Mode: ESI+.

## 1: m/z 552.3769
- 552.3732:14 [precursor]
- 439.1962:69
- 438.2114:5
- 342.2394:5 [C17H32N3O4+]
- 342.1430:35 [C13H20N5O6+]
- 324.2287:8 [C17H30N3O3+]
- 324.1320:5 [C13H18N5O5+]
- 296.1375:13 [C14H20N2O5+•]
- 230.1138:5 [C9H16N3O4+]
- 229.1552:62 [C11H21N2O3+]
- 211.1446:31 [C11H19N2O2+]
- 195.0747:7
- 183.1498:28 [C10H19N2O+]
- 155.0821:5 [C7H11N2O2+]
- 120.0813:11 [C8H10N+]
- 86.0971:33 [C5H12N+]
- 72.0816:11 [C4H10N+]
- 70.0660:100 [C4H8N+]
ID: Likely formula C28H49N5O6 ([M+H]+, ion C28H50N5O6+). Class: Carboxylic acids and derivatives. Estimated probability 0.98. Retention 9.2 min.
Candidates for C28H49N5O6 [M+H]+, with the chance of each: CCC(C)C(N)C(=O)N1CCCC1C(=O)NC(C(=O)N1CCCC1C(=O)NC(C(=O)O)C(C)CC)C(C)CC (in silico) (0.16); CC(C)CC(N)C(=O)N1CCCC1C(=O)NC(CC(C)C)C(=O)N1CCCC1C(=O)NC(CC(C)C)C(=O)O (0.08); other (0.76)

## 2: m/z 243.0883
- 243.0883:100 [precursor]
- 225.0547:1
- 216.0774:13 [C11H10N3O2+ (loss of HCN)]
- 215.1186:2
- 200.0824:3 [C11H10N3O+ (loss of HNCO)]
- 198.0669:1 [C11H8N3O+ (loss of CH3NO)]
- 197.0603:3
- 187.1239:1
- 172.0875:11 [C10H10N3+ (loss of C2HNO2)]
- 152.0585:2 [C7H8N2O2+•]
- 70.0660:2
ID: C12H10N4O2, seen as [M+H]+; assigned to lumichrome, Cc1cc2nc3[nH]c(=O)[nH]c(=O)c3nc2cc1C. Class: Pteridines and derivatives. Estimated probability 0.91. Retention 9.2 min.
Candidates for C12H10N4O2 [M+H]+, with the chance of each: lumichrome, Cc1cc2nc3[nH]c(=O)[nH]c(=O)c3nc2cc1C (0.91); other (0.09)

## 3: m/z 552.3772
- 552.3771:22 [precursor]
- 342.2395:8 [C17H32N3O4+]
- 324.2288:15 [C17H30N3O3+]
- 229.1552:100 [C11H21N2O3+]
- 211.1447:39 [C11H19N2O2+]
- 183.1498:28 [C10H19N2O+]
- 86.0972:26 [C5H12N+]
- 70.0660:70 [C4H8N+]
ID: Likely formula C28H49N5O6 ([M+H]+, ion C28H50N5O6+). Class: Carboxylic acids and derivatives. Estimated probability 0.93. Retention 9.5 min.
Candidates for C28H49N5O6 [M+H]+, with the chance of each: CC(C)CC(N)C(=O)N1CCCC1C(=O)NC(CC(C)C)C(=O)N1CCCC1C(=O)NC(CC(C)C)C(=O)O (0.23); CCC(C)C(N)C(=O)N1CCCC1C(=O)NC(C(=O)N1CCCC1C(=O)NC(C(=O)O)C(C)CC)C(C)CC (in silico) (0.08); other (0.69)

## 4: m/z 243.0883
- 243.0881:100 [precursor]
- 216.0773:16 [C11H10N3O2+ (loss of HCN)]
- 200.0824:5 [C11H10N3O+ (loss of HNCO)]
- 198.0667:3 [C11H8N3O+ (loss of CH3NO)]
- 190.0981:1
- 172.0874:16 [C10H10N3+ (loss of C2HNO2)]
ID: [M+H]+ of lumichrome (C12H10N4O2); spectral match. Cc1cc2nc3[nH]c(=O)[nH]c(=O)c3nc2cc1C. Compound class: Organoheterocyclic compounds > Pteridines and derivatives. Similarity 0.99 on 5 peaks. Retention 9.6 min.

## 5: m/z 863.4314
- 863.4287:22 [precursor]
- 641.3304:9 [C32H45N6O8+]
- 548.2731:26 [C26H38N5O8+]
- 473.2408:7
- 471.2258:5
- 445.2462:7
- 374.1724:8 [C19H24N3O5+]
- 326.1717:39 [C15H24N3O5+]
- 316.1660:5 [C17H22N3O3+]
- 298.1556:9 [C17H20N3O2+]
- 270.1599:4
- 245.1287:15 [C14H17N2O2+]
- 244.1300:6 [C10H18N3O4+]
- 227.1031:98 [C10H15N2O4+]
- 223.1086:9 [C11H15N2O3+]
- 219.1499:9 [C13H19N2O+]
- 217.1337:17 [C13H17N2O+]
- 199.1083:38 [C9H15N2O3+]
- 169.0976:33 [C8H13N2O2+]
- 141.1026:33 [C7H13N2O+]
- 120.0813:48 [C8H10N+]
- 72.0817:5 [C4H10N+]
- 70.0660:100 [C4H8N+]
ID: Likely formula C43H58N8O11 ([M+H]+, ion C43H59N8O11+). Class: Polypeptides. Estimated probability 0.94. Retention 9.9 min.

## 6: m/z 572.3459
- 572.3475:10 [precursor]
- 473.2771:39 [C25H37N4O5+ (loss of C5H9NO)]
- 376.2248:17 [C20H30N3O4+]
- 342.1826:4 [C19H24N3O3+]
- 279.1706:5 [C15H23N2O3+]
- 245.1292:14 [C14H17N2O2+]
- 229.1549:6 [C11H21N2O3+]
- 217.1342:15 [C13H17N2O+]
- 197.1291:28 [C10H17N2O2+]
- 195.1134:4 [C10H15N2O2+]
- 169.1342:30 [C9H17N2O+]
- 126.0556:8 [C6H8NO2+]
- 120.0813:13 [C8H10N+]
- 98.0608:7 [C5H8NO+]
- 86.0971:8 [C5H12N+]
- 72.0817:15 [C4H10N+]
- 70.0660:100 [C4H8N+]
ID: Likely formula C30H45N5O6 ([M+H]+, ion C30H46N5O6+). Class: Polypeptides. Estimated probability 0.97. Retention 10.4 min.
Candidates for C30H45N5O6 [M+H]+, with the chance of each: CC(C)CC(NC(=O)C(Cc1ccccc1)NC(=O)C1CCCN1C(=O)C1CCCN1C(=O)C(N)C(C)C)C(=O)O (0.60); other (0.40)

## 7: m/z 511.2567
- 380.1616:7 [C21H22N3O4+]
- 283.1083:39 [C16H15N2O3+]
- 255.1134:100 [C15H15N2O2+]
- 229.1554:15 [C11H21N2O3+]
- 227.1184:69 [C14H15N2O+]
- 130.0654:11 [C9H8N+]
- 86.0971:5 [C5H12N+]
- 70.0660:33 [C4H8N+]
ID: Likely formula C27H34N4O6 ([M+H]+, ion C27H35N4O6+). Estimated probability 0.96. Retention 11.2 min.

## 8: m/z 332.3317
- 332.3320:100 [precursor]
- 240.2692:15 [C16H34N+ (loss of C7H8)]
- 184.0071:3
- 144.0447:22
- 130.9336:3
- 117.0836:3
- 95.0573:3
- 91.0550:28 [C7H7+]
- 58.0660:12 [C3H8N+]
- 56.9651:2
- 53.0652:2
ID: [M]+ of C23H42N: Benzyl-dimethyl-tetradecylammonium, CCCCCCCCCCCCCC[N+](C)(C)Cc1ccccc1, or an isomer much like it. Class: Benzene and substituted derivatives. Estimated probability 0.93. Retention 12.5 min.
Candidates for C23H42N [M]+, with the chance of each: Benzyl-dimethyl-tetradecylammonium, CCCCCCCCCCCCCC[N+](C)(C)Cc1ccccc1 (0.44); other (0.56)

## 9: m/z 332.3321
- 332.3320:100 [precursor]
- 240.2690:25 [C16H34N+ (loss of C7H8)]
- 144.0448:2
- 91.0550:54 [C7H7+]
- 70.0661:11 [C4H8N+]
- 58.0661:16 [C3H8N+]
ID: [M]+ of C23H42N: Benzyl-dimethyl-tetradecylammonium, CCCCCCCCCCCCCC[N+](C)(C)Cc1ccccc1, or an isomer much like it. Class: Benzene and substituted derivatives. Estimated probability 0.94. Retention 12.9 min.
Candidates for C23H42N [M]+, with the chance of each: Benzyl-dimethyl-tetradecylammonium, CCCCCCCCCCCCCC[N+](C)(C)Cc1ccccc1 (0.94); other (0.06)

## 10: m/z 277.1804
- 277.1803:100 [precursor]
- 235.1697:77 [C15H23O2+ (loss of C2H2O)]
- 221.1175:7 [C13H17O3+ (loss of C4H8)]
- 217.1957:4
- 203.1069:4 [C13H15O2+ (loss of C4H10O)]
- 179.1072:12 [C11H15O2+ (loss of C6H10O)]
- 175.1123:4 [C12H15O+]
- 133.1016:4 [C10H13+]
- 119.0861:5 [C9H11+]
- 57.0708:15 [C4H9+]
ID: Composition C17H25O3+; not identified further. Estimated probability 0.99. Retention 13.1 min.

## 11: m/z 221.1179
- 221.1178:17 [precursor]
- 203.1075:8 [C13H15O2+ (loss of H2O)]
- 193.1228:4 [C12H17O2+ (loss of CO)]
- 188.0837:5
- 175.1123:47 [C12H15O+ (loss of CH2O2)]
- 161.0965:15 [C11H13O+ (loss of C2H4O2)]
- 160.0887:7
- 147.1173:5 [C11H15+ (loss of C2H2O3)]
- 137.0600:5 [C8H9O2+ (loss of C5H8O)]
- 133.1017:12 [C10H13+ (loss of C3H4O3)]
- 119.0861:4 [C9H11+]
- 91.0581:4
- 85.0292:100 [C4H5O2+]
- 73.0477:5
- 57.0708:14 [C4H9+]
- 57.0344:5 [C3H5O+]
ID: Composition C13H17O3+; not identified further. Estimated probability 1.00. Retention 13.8 min.

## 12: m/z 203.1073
- 203.1072:98 [precursor]
- 185.0967:19 [C13H13O+ (loss of H2O)]
- 175.1122:16 [C12H15O+ (loss of CO)]
- 175.0758:6 [C11H11O2+ (loss of C2H4)]
- 161.0965:100 [C11H13O+ (loss of C2H2O)]
- 145.0651:6 [C10H9O+ (loss of C3H6O)]
- 133.1013:4 [C10H13+ (loss of C3H2O2)]
ID: Composition C13H15O2+; not identified further. Estimated probability 1.00. Retention 14.3 min.

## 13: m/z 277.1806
- 277.1804:93 [precursor]
- 235.1698:100 [C15H23O2+ (loss of C2H2O)]
- 179.1071:10 [C11H15O2+ (loss of C6H10O)]
- 57.0708:11 [C4H9+]
ID: Composition C17H25O3+; not identified further. Estimated probability 0.99. Retention 14.3 min.

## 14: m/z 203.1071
- 203.1072:100 [precursor]
- 185.0965:20 [C13H13O+ (loss of H2O)]
- 175.1121:18 [C12H15O+ (loss of CO)]
- 175.0760:6 [C11H11O2+ (loss of C2H4)]
- 161.0965:77 [C11H13O+ (loss of C2H2O)]
- 121.0653:6 [C8H9O+ (loss of C5H6O)]
ID: Composition C13H15O2+; not identified further. Estimated probability 1.00. Retention 14.6 min.

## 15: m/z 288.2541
- 288.2540:18 [precursor]
- 270.2431:4 [C16H32NO2+ (loss of H2O)]
- 227.2011:25 [C14H27O2+ (loss of C2H7NO)]
- 106.0869:100 [C4H12NO2+]
- 88.0764:57 [C4H10NO+]
- 70.0660:9 [C4H8N+]
ID: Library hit: Lauryl diethanolamide; C16H33NO3; [M+H]+; CCCCCCCCCCCC(=O)N(CCO)CCO. Chain, branch and double-bond positions are not determined. Compound class: Fatty Acyls. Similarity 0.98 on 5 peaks. Retention 14.7 min.

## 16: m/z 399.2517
- 399.2519:8 [precursor]
- 299.1624:43 [C12H28O6P+ (*OP(=O)(OCCOCCCC)OCCOCCCC)]
- 199.0737:100 [C6H16O5P+]
- 143.0108:20 [C2H8O5P+]
- 125.0005:7 [C2H6O4P+]
- 101.0968:53 [C6H13O+ (*CCOCCCC)]
- 98.9848:19 [H4O4P+]
- 83.0863:37 [C6H11+]
- 59.0501:7 [C3H7O+]
- 57.0708:86 [C4H9+ (*CCCC)]
- 55.0552:33 [C4H7+]
ID: C18H39O7P, seen as [M+H]+; assigned to Tri(butoxyethyl)phosphate, CCCCOCCOP(=O)(OCCOCCCC)OCCOCCCC. Class: Organic phosphoric acids and derivatives. Estimated probability 0.97. Retention 15.1 min.
Candidates for C18H39O7P [M+H]+, with the chance of each: Tri(butoxyethyl)phosphate, CCCCOCCOP(=O)(OCCOCCCC)OCCOCCCC (0.97); other (0.03)

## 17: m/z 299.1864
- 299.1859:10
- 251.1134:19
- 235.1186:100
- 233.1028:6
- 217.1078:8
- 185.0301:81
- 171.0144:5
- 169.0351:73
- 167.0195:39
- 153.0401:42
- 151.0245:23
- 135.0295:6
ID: Unassigned. Retention 15.7 min.

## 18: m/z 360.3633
- 360.3633:100 [precursor]
- 333.9748:2
- 268.3011:17 [C18H38N+ (loss of C7H8)]
- 254.2515:2
- 119.0857:2 [C9H11+]
- 93.0372:2
- 91.0550:39 [C7H7+]
- 70.0661:2 [C4H8N+]
- 58.0661:14 [C3H8N+]
ID: [M]+ of C25H46N: Cetalkonium, CCCCCCCCCCCCCCCC[N+](C)(C)Cc1ccccc1, or an isomer much like it. Class: Benzene and substituted derivatives. Estimated probability 0.96. Retention 16.7 min.
Candidates for C25H46N [M]+, with the chance of each: Cetalkonium, CCCCCCCCCCCCCCCC[N+](C)(C)Cc1ccccc1 (0.96); other (0.04)

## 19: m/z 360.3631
- 360.3633:100 [precursor]
- 268.3006:21 [C18H38N+ (loss of C7H8)]
- 91.0550:31 [C7H7+]
- 70.0661:1 [C4H8N+]
- 58.0660:12 [C3H8N+]
ID: [M]+ of C25H46N: Cetalkonium, CCCCCCCCCCCCCCCC[N+](C)(C)Cc1ccccc1, or an isomer much like it. Class: Benzene and substituted derivatives. Estimated probability 0.97. Retention 17.1 min.
Candidates for C25H46N [M]+, with the chance of each: Cetalkonium, CCCCCCCCCCCCCCCC[N+](C)(C)Cc1ccccc1 (0.97); other (0.03)

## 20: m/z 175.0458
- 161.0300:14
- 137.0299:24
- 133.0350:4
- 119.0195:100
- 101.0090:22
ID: Unassigned. Retention 20.6 min.

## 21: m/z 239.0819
- 239.0818:100 [precursor]
- 225.0339:2
- 221.0850:9
- 211.0877:1 [C13H11N2O+ (loss of CO)]
- 199.0559:1
- 196.9928:2
- 192.9803:5
- 192.9731:2
- 191.9717:2
- 187.0282:1
- 174.9696:2
- 168.0812:5 [C12H10N+ (loss of C2HNO2)]
- 167.0558:1
- 151.9732:1
- 151.8379:1
- 150.9694:5
- 132.9587:6
- 118.0657:8 [C8H8N+]
- 116.0497:1 [C8H6N+]
- 114.8773:1
- 98.9760:1
- 94.0295:23 [C5H4NO+]
- 91.0581:4
- 83.9125:1
- 73.0476:6
ID: Likely formula C14H10N2O2 ([M+H]+, ion C14H11N2O2+). Estimated probability 0.92. Retention 22.0 min.
Candidates for C14H10N2O2 [M+H]+, with the chance of each: 3-benzylpyrrolo[1,2-a]pyrazine-1,4-dione, O=C1N=C(Cc2ccccc2)C(=O)n2cccc21 (0.16); other (0.84)

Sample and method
Species: Pseudomonas fluorescens
Mass spectrometer: Q Exactive
Preparation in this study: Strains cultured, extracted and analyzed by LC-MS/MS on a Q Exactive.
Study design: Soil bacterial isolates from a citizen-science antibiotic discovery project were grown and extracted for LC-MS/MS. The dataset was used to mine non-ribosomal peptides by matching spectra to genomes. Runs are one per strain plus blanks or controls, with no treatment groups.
Strain: Pf3
Study: Tiny Earth JGI strains Batch 1
